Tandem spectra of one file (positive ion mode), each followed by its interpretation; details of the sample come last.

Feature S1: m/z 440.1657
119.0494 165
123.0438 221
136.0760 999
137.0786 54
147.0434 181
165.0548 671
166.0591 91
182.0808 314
Likely formula C19H25N3O9 ([M+H]+, ion C19H26N3O9+). RT = 0.5 min.
Fragment ions: m/z 119.0494 C8H7O+; m/z 123.0438 C7H7O2+; m/z 136.0760 C8H10NO+; m/z 147.0434 C9H7O2+; m/z 165.0548 C9H9O3+; m/z 182.0808 C9H12NO3+
Possible structures for C19H25N3O9 [M+H]+ (probability): Glu-Glu-Tyr, NC(CCC(=O)O)C(=O)NC(CCC(=O)O)C(=O)NC(Cc1ccc(O)cc1)C(=O)O 43%; not listed 57%

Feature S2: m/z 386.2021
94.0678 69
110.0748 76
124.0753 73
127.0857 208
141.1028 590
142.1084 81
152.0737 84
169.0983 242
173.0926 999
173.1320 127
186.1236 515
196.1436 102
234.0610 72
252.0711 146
Likely formula C16H27N5O6 ([M+H]+, ion C16H28N5O6+). RT = 0.7 min.
Fragment ions: m/z 124.0753 C7H10NO+; m/z 127.0857 C6H11N2O+; m/z 141.1028 C7H13N2O+; m/z 173.0926 C7H13N2O3+; m/z 173.1320 C13H17+; m/z 186.1236 C8H16N3O2+; m/z 196.1436 C10H18N3O+
Possible structures for C16H27N5O6 [M+H]+ (probability): CC(C)C(NC(=O)C(N)CC(N)=O)C(=O)N1CCCC1C(=O)NCC(=O)O (in silico) 18%; not listed 82%

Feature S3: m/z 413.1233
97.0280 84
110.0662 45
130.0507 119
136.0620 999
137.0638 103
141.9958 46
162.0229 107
Likely formula C15H20N6O6S ([M+H]+, ion C15H21N6O6S+). RT = 0.8 min.
Fragment ions: m/z 97.0280 C5H5O2+; m/z 130.0507 C5H8NO3+; m/z 136.0620 C5H6N5+; m/z 141.9958 C5H4NO2S+
Possible structures for C15H20N6O6S [M+H]+ (probability): CC(=O)NC(CSCC1OC(n2cnc3c(N)ncnc32)C(O)C1O)C(=O)O (in silico) 22%; not listed 78%

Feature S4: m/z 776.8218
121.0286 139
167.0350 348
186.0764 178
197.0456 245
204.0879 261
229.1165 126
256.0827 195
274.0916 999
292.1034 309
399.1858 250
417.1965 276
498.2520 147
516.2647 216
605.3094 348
Unknown. RT = 0.9 min

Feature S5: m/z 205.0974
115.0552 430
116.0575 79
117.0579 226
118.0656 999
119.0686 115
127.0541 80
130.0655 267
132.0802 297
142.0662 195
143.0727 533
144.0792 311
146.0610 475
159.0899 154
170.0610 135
Tryptophan, C11H12N2O2, [M+H]+, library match (level 2). SMILES NC(Cc1c[nH]c2ccccc12)C(=O)O. RT = 1.1 min.
Fragment ions: m/z 117.0579 C8H7N+•; m/z 118.0656 C8H8N+ (piece *c1c[nH]c2ccccc12); m/z 127.0541 C10H7+; m/z 130.0655 C9H8N+ indolylmethyl (quinolinium); m/z 132.0802 C9H10N+ (piece *Cc1c[nH]c2ccccc12); m/z 143.0727 C10H9N+•

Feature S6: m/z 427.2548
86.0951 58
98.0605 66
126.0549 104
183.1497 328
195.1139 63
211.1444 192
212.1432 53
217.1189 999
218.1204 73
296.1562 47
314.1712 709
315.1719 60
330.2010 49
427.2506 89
Likely formula C20H34N4O6 ([M+H]+, ion C20H35N4O6+). RT = 1.6 min.
Fragment ions: m/z 98.0605 C5H8NO+; m/z 126.0549 C6H8NO2+; m/z 183.1497 C10H19N2O+; m/z 211.1444 C11H19N2O2+; m/z 212.1432 C15H18N+; m/z 217.1189 C9H17N2O4+; m/z 314.1712 C14H24N3O5+; m/z 330.2010 C15H28N3O5+; m/z 427.2506 precursor
Possible structures for C20H34N4O6 [M+H]+ (probability): CC(C)CC(N)C(=O)N1CCCC1C(=O)N1CCCC1C(=O)NC(C(=O)O)C(C)O (in silico) 12%; CCC(C)C(N)C(=O)N1CCCC1C(=O)N1CCCC1C(=O)NC(C(=O)O)C(C)O (in silico) 8%; not listed 80%

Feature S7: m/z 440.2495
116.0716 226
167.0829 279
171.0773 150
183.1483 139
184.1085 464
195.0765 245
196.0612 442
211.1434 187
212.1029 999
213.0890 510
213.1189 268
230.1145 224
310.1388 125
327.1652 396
Likely formula C20H33N5O6 ([M+H]+, ion C20H34N5O6+). RT = 1.7 min.
Fragment ions: m/z 183.1483 C10H19N2O+; m/z 184.1085 C8H14N3O2+; m/z 195.0765 C9H11N2O3+; m/z 211.1434 C11H19N2O2+; m/z 212.1029 C9H14N3O3+; m/z 213.0890 C12H11N3O+•; m/z 213.1189 C5H17N4O5+; m/z 310.1388 C14H20N3O5+; m/z 327.1652 C14H23N4O5+
Possible structures for C20H33N5O6 [M+H]+ (probability): CCC(C)C(N)C(=O)N1CCCC1C(=O)NC(CC(N)=O)C(=O)N1CCCC1C(=O)O (in silico) 7%; CC(C)CC(N)C(=O)N1CCCC1C(=O)NC(CC(N)=O)C(=O)N1CCCC1C(=O)O (in silico) 5%; not listed 88%

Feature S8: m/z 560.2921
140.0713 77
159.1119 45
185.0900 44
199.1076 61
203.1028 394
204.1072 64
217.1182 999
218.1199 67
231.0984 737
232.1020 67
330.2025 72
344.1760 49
Likely formula C24H41N5O10 ([M+H]+, ion C24H42N5O10+). RT = 1.8 min.
Fragment ions: m/z 140.0713 C7H10NO2+; m/z 159.1119 C7H15N2O2+; m/z 199.1076 C9H15N2O3+; m/z 203.1028 C8H15N2O4+; m/z 217.1182 C9H17N2O4+; m/z 231.0984 C9H15N2O5+; m/z 330.2025 C15H28N3O5+; m/z 344.1760 C10H26N5O8+

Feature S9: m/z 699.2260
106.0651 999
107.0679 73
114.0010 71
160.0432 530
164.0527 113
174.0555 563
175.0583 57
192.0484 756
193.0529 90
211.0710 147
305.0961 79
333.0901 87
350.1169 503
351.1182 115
Ion formula C32H39N6O8S2+; adduct and structure open. RT = 1.8 min.
Fragment ions: m/z 106.0651 C7H8N+; m/z 114.0010 C4H4NOS+; m/z 160.0432 C6H10NO2S+; m/z 164.0527 C9H10NS+; m/z 174.0555 C10H8NO2+; m/z 192.0484 C10H10NOS+; m/z 211.0710 C9H11N2O4+

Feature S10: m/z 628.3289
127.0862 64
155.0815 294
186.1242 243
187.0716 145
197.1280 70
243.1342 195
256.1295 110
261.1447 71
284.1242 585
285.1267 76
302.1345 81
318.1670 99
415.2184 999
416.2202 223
Likely formula C27H45N7O10 ([M+H]+, ion C27H46N7O10+). RT = 1.9 min.
Fragment ions: m/z 127.0862 C6H11N2O+; m/z 155.0815 C7H11N2O2+; m/z 186.1242 C8H16N3O2+; m/z 197.1280 C10H17N2O2+; m/z 415.2184 C18H31N4O7+
Possible structures for C27H45N7O10 [M+H]+ (probability): CCC(C)C(NC(=O)C(CCC(=O)O)NC(=O)CNC(=O)C1CCCN1C(=O)C(NC(=O)C(N)CC(N)=O)C(C)C)C(=O)O (in silico) 8%; CC(C)CC(NC(=O)C(CCC(=O)O)NC(=O)CNC(=O)C1CCCN1C(=O)C(NC(=O)C(N)CC(N)=O)C(C)C)C(=O)O (in silico) 3%; not listed 89%

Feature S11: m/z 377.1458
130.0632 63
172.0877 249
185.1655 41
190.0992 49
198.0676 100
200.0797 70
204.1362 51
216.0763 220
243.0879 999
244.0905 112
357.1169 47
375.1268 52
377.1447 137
Best structure, with high confidence: Riboflavin, Cc1cc2nc3c(=O)[nH]c(=O)nc-3n(CC(O)C(O)C(O)CO)c2cc1C (C17H20N4O6, [M+H]+). RT = 1.9 min.
Fragment ions: m/z 172.0877 C10H10N3+; m/z 216.0763 C11H10N3O2+; m/z 243.0879 C12H11N4O2+ (piece *n1c2nc(=O)[nH]c(=O)c-2nc2cc(C)c(C)cc21); m/z 377.1447 precursor
Possible structures for C17H20N4O6 [M+H]+ (probability): Riboflavin, Cc1cc2nc3c(=O)[nH]c(=O)nc-3n(CC(O)C(O)C(O)CO)c2cc1C 90%; not listed 10%

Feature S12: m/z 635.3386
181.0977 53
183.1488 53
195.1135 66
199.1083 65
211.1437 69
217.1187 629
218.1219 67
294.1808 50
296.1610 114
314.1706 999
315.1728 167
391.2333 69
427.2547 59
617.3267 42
Likely formula C30H46N6O9 ([M+H]+, ion C30H47N6O9+). Likely class: Polypeptides. RT = 1.9 min.
Fragment ions: m/z 181.0977 C9H13N2O2+; m/z 183.1488 C10H19N2O+; m/z 195.1135 C10H15N2O2+; m/z 199.1083 C9H15N2O3+; m/z 211.1437 C11H19N2O2+; m/z 294.1808 C15H24N3O3+; m/z 296.1610 C14H22N3O4+; m/z 314.1706 C14H24N3O5+; m/z 427.2547 C20H35N4O6+; m/z 617.3267 C30H45N6O8+
Possible structures for C30H46N6O9 [M+H]+ (probability): CC(C)CC(NC(=O)C1CCCN1C(=O)C1CCC(=O)N1)C(=O)N1CCCC1C(=O)N1CCCC1C(=O)NC(C(=O)O)C(C)O (in silico) 13%; CCC(C)C(NC(=O)C1CCCN1C(=O)C1CCC(=O)N1)C(=O)N1CCCC1C(=O)N1CCCC1C(=O)NC(C(=O)O)C(C)O (in silico) 3%; not listed 84%

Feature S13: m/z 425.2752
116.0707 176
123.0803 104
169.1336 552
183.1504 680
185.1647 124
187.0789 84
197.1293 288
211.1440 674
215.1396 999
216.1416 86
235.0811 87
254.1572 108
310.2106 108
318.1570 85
Likely formula C21H36N4O5 ([M+H]+, ion C21H37N4O5+). RT = 1.9 min.
Fragment ions: m/z 116.0707 C5H10NO2+; m/z 123.0803 C8H11O+; m/z 169.1336 C9H17N2O+; m/z 185.1647 C10H21N2O+; m/z 197.1293 C10H17N2O2+; m/z 211.1440 C11H19N2O2+; m/z 215.1396 C10H19N2O3+; m/z 310.2106 C16H28N3O3+
Possible structures for C21H36N4O5 [M+H]+ (probability): CCC(C)C(N)C(=O)N1CCCC1C(=O)NC(C(=O)N1CCCC1C(=O)O)C(C)C (in silico) 7%; CC(C)CC(N)C(=O)N1CCCC1C(=O)NC(C(=O)N1CCCC1C(=O)O)C(C)C (in silico) 6%; not listed 87%

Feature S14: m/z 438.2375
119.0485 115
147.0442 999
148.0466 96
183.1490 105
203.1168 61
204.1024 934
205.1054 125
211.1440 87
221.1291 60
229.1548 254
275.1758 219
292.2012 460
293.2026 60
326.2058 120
C25H31N3O4, [M+H]+: Dicoumaroyl Spermidine or an isomer (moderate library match). c1(C=CC(=O)NCCCNCCCCNC(=O)C=Cc2ccc(O)cc2)ccc(O)cc1. RT = 2.0 min.
Fragment ions: m/z 119.0485 C8H7O+; m/z 147.0442 C9H7O2+; m/z 203.1168 C12H15N2O+; m/z 204.1024 C12H14NO2+; m/z 221.1291 C12H17N2O2+; m/z 275.1758 C16H23N2O2+; m/z 292.2012 C16H26N3O2+

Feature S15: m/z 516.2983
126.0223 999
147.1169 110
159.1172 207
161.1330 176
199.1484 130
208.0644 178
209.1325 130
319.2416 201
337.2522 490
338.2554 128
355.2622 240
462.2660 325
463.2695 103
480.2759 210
Ion formula C26H46NO7S+; adduct and structure open. RT = 2.1 min.
Fragment ions: m/z 126.0223 C2H8NO3S+; m/z 147.1169 C11H15+; m/z 159.1172 C12H15+; m/z 161.1330 C12H17+; m/z 199.1484 C15H19+; m/z 208.0644 C7H14NO4S+; m/z 209.1325 C16H17+; m/z 319.2416 C24H31+; m/z 337.2522 C24H33O+; m/z 355.2622 C24H35O2+; m/z 462.2660 C26H40NO4S+; m/z 480.2759 C26H42NO5S+

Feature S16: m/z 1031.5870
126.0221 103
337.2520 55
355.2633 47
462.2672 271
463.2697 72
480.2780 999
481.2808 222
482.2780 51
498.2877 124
Ion formula C52H91N2O14S2+; adduct and structure open. RT = 2.1 min.
Fragment ions: m/z 126.0221 C2H8NO3S+; m/z 355.2633 C24H35O2+
Possible structures for C26H45NO7S [2M+H]+ (probability): taurohyocholic acid, CC(CCC(=O)NCCS(=O)(=O)O)C1CCC2C3C(O)C(O)C4CC(O)CCC4(C)C3CCC12C 30%; not listed 70%

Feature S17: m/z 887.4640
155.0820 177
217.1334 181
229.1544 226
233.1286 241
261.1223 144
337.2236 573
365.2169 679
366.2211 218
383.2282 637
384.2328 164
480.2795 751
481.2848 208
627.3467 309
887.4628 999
Likely formula C46H62N8O10 ([M+H]+, ion C46H63N8O10+). Likely class: Carboxylic acids and derivatives. RT = 2.2 min.
Fragment ions: m/z 155.0820 C7H11N2O2+; m/z 217.1334 C13H17N2O+; m/z 229.1544 C11H21N2O3+; m/z 233.1286 C13H17N2O2+; m/z 261.1223 C14H17N2O3+; m/z 887.4628 precursor
Possible structures for C46H62N8O10 [M+H]+ (probability): CCC(C)C(NC(=O)C1CCCN1C(=O)CNC(=O)C1CCCN1C(=O)C(Cc1ccccc1)NC(=O)C1CCCN1C(=O)C(N)Cc1ccc(O)cc1)C(=O)N1CCCC1C(=O)O 38%; CC(C)CC(NC(=O)C1CCCN1C(=O)CNC(=O)C1CCCN1C(=O)C(Cc1ccccc1)NC(=O)C1CCCN1C(=O)C(N)Cc1ccc(O)cc1)C(=O)N1CCCC1C(=O)O (in silico) 3%; not listed 59%

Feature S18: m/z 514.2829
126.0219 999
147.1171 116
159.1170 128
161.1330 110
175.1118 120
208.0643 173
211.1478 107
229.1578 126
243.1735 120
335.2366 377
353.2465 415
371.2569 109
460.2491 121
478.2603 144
Ion formula C26H44NO7S+; adduct and structure open. RT = 2.2 min.
Fragment ions: m/z 126.0219 C2H8NO3S+; m/z 147.1171 C11H15+; m/z 159.1170 C12H15+; m/z 161.1330 C12H17+; m/z 175.1118 C12H15O+; m/z 208.0643 C7H14NO4S+; m/z 211.1478 C16H19+; m/z 229.1578 C16H21O+; m/z 243.1735 C17H23O+; m/z 335.2366 C24H31O+; m/z 353.2465 C24H33O2+; m/z 371.2569 C24H35O3+; m/z 478.2603 C26H40NO5S+
Possible structures for C26H43NO7S [M+H]+ (probability): 7-oxo-taurodeoxycholate, CC(CCC(=O)NCCS(=O)(=O)O)C1CCC2C3C(=O)CC4CC(O)CCC4(C)C3CC(O)C12C 4%; CC(CCC(=O)NCCS(=O)(=O)O)C1CCC2(O)C3C(=O)CC4CC(O)CCC4(C)C3CCC12C (in silico) 3%; CC(CCC(=O)NCCS(=O)(=O)O)C1CCC2C3C(O)C(O)C4CC(=O)CCC4(C)C3CCC12C (in silico) 3%; not listed 90%

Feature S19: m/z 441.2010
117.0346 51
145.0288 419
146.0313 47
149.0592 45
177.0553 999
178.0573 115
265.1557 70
C24H28N2O6, [M+H]+: Diferuloyl putrescine or an isomer (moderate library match). COc1cc(C=CC(=O)NCCCCNC(=O)C=Cc2ccc(O)c(OC)c2)ccc1O. RT = 2.2 min.
Fragment ions: m/z 145.0288 C9H5O2+; m/z 149.0592 C9H9O2+; m/z 177.0553 C10H9O3+; m/z 265.1557 C14H21N2O3+

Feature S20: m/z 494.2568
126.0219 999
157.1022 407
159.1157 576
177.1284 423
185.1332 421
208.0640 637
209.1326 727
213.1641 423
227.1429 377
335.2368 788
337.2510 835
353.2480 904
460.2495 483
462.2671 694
Tentative composition C26H40NO6S+. Another ion of the same compound would help confirm this. RT = 2.3 min.
Fragment ions: m/z 126.0219 C2H8NO3S+; m/z 159.1157 C12H15+; m/z 185.1332 C14H17+; m/z 208.0640 C7H14NO4S+; m/z 209.1326 C16H17+; m/z 213.1641 C16H21+; m/z 227.1429 C16H19O+; m/z 335.2368 C24H31O+; m/z 337.2510 C24H33O+; m/z 353.2480 C24H33O2+

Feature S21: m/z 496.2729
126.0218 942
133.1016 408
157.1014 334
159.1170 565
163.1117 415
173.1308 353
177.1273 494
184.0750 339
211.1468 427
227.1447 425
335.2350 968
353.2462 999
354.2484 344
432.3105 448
C26H41NO6S, [M+H]+: CC(CCC(=O)NCCS(=O)(=O)O)C1CCC2C3C=CC4CC(=O)CCC4(C)C3CC(O)C12C or an isomer (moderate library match). RT = 2.3 min.
Fragment ions: m/z 126.0218 C2H8NO3S+; m/z 133.1016 C10H13+; m/z 157.1014 C12H13+; m/z 159.1170 C12H15+; m/z 184.0750 C12H10NO+; m/z 211.1468 C16H19+; m/z 335.2350 C24H31O+; m/z 353.2462 C24H33O2+

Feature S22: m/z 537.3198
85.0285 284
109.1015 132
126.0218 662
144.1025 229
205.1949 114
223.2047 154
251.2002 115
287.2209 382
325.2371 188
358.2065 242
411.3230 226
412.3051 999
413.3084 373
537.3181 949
Likely formula C25H48N2O8S ([M+H]+, ion C25H49N2O8S+). RT = 2.3 min.
Fragment ions: m/z 85.0285 C4H5O2+; m/z 109.1015 C8H13+; m/z 126.0218 C2H8NO3S+; m/z 144.1025 C7H14NO2+; m/z 205.1949 C15H25+; m/z 223.2047 C15H27O+; m/z 251.2002 C16H27O2+; m/z 287.2209 C16H31O4+; m/z 325.2371 C19H33O4+; m/z 358.2065 C18H32NO4S+; m/z 411.3230 C23H43N2O4+; m/z 412.3051 C23H42NO5+; m/z 537.3181 precursor
Possible structures for C25H48N2O8S [M+H]+ (probability): C[N+](C)(C)CC(CC(=O)[O-])OC(=O)CCCCCCCCCCCCCCC(=O)NCCS(=O)(=O)O (in silico) 22%; not listed 78%

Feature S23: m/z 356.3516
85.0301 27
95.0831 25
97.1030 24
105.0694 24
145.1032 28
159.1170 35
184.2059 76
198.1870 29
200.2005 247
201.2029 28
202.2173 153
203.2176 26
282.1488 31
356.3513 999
Ion formula C22H46NO2+; adduct and structure open. RT = 2.4 min.
Fragment ions: m/z 105.0694 C8H9+; m/z 184.2059 C12H26N+; m/z 200.2005 C12H26NO+; m/z 202.2173 C12H28NO+; m/z 356.3513 precursor

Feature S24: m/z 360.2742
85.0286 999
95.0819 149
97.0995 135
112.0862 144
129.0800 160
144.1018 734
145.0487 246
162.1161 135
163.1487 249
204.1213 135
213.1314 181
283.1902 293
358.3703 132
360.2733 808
CAR 12:0;O, C19H37NO5, [M+H]+; acylcarnitine by its class-specific fragments. RT = 2.5 min.
Fragment ions: m/z 85.0286 C4H5O2+; m/z 144.1018 C7H14NO2+; m/z 145.0487 C6H9O4+; m/z 163.1487 C12H19+; m/z 283.1902 C16H27O4+; m/z 360.2733 precursor

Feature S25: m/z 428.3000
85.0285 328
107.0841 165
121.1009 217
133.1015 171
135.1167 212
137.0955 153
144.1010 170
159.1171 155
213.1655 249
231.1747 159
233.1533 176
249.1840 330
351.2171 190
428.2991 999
Lipid: CAR 16:2;O2 (C23H41NO6, [M+H]+). RT = 2.5 min.
Fragment ions: m/z 85.0285 C4H5O2+; m/z 121.1009 C9H13+; m/z 133.1015 C10H13+; m/z 135.1167 C10H15+; m/z 137.0955 C9H13O+; m/z 144.1010 C7H14NO2+; m/z 159.1171 C12H15+; m/z 231.1747 C16H23O+; m/z 233.1533 C15H21O2+; m/z 249.1840 C16H25O2+; m/z 351.2171 C20H31O5+; m/z 428.2991 precursor

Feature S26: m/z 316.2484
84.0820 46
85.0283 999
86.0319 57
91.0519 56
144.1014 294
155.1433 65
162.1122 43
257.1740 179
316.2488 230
CAR 10:0, C17H33NO4, [M+H]+; acylcarnitine by its class-specific fragments. RT = 2.5 min.
Fragment ions: m/z 85.0283 C4H5O2+; m/z 144.1014 C7H14NO2+; m/z 155.1433 C10H19O+; m/z 162.1122 C7H16NO3+; m/z 257.1740 C14H25O4+; m/z 316.2488 precursor

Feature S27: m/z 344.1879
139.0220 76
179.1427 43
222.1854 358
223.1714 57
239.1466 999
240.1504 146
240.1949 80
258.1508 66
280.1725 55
Tentative composition C17H30NO4S+. RT = 2.5 min.
Fragment ions: m/z 139.0220 C7H7OS+; m/z 179.1427 C12H19O+; m/z 222.1854 C14H24NO+; m/z 239.1466 C14H23OS+; m/z 240.1949 C14H26NO2+; m/z 258.1508 C13H24NO2S+; m/z 280.1725 C16H26NOS+

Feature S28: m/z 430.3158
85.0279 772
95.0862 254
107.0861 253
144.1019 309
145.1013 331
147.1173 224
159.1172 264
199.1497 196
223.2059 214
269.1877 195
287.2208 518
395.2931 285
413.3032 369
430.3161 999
acylcarnitine; CAR 16:1;O2; C23H43NO6; [M+H]+. RT = 2.6 min.
Fragment ions: m/z 85.0279 C4H5O2+; m/z 95.0862 C7H11+; m/z 107.0861 C8H11+; m/z 144.1019 C7H14NO2+; m/z 145.1013 C11H13+; m/z 147.1173 C11H15+; m/z 159.1172 C12H15+; m/z 223.2059 C15H27O+; m/z 287.2208 C16H31O4+; m/z 430.3161 precursor

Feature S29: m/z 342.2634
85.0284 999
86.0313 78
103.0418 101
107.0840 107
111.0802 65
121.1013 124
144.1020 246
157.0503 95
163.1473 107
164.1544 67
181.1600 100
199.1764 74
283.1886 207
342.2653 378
acylcarnitine; CAR 12:1; C19H35NO4; [M+H]+. RT = 2.7 min.
Fragment ions: m/z 85.0284 C4H5O2+; m/z 103.0418 C7H5N+•; m/z 111.0802 C7H11O+; m/z 121.1013 C9H13+; m/z 144.1020 C7H14NO2+; m/z 157.0503 C7H9O4+; m/z 163.1473 C12H19+; m/z 283.1886 C16H27O4+

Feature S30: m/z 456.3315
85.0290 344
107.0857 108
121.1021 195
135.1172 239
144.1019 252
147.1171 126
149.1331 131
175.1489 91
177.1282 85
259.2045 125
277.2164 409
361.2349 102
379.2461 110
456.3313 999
acylcarnitine; CAR 18:2;O2; C25H45NO6; [M+H]+. The places of the oxygens and of any double bond are not determined. RT = 2.7 min.
Fragment ions: m/z 85.0290 C4H5O2+; m/z 107.0857 C8H11+; m/z 121.1021 C9H13+; m/z 135.1172 C10H15+; m/z 144.1019 C7H14NO2+; m/z 147.1171 C11H15+; m/z 149.1331 C11H17+; m/z 175.1489 C13H19+; m/z 177.1282 C12H17O+; m/z 277.2164 C18H29O2+; m/z 379.2461 C22H35O5+; m/z 456.3313 precursor

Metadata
Organism: Mus musculus
MS platform: impact
Genotype: ApoE knockout
Material: feces
Data set: ApoE-Knockout Mice Hypoxia Antibiotics
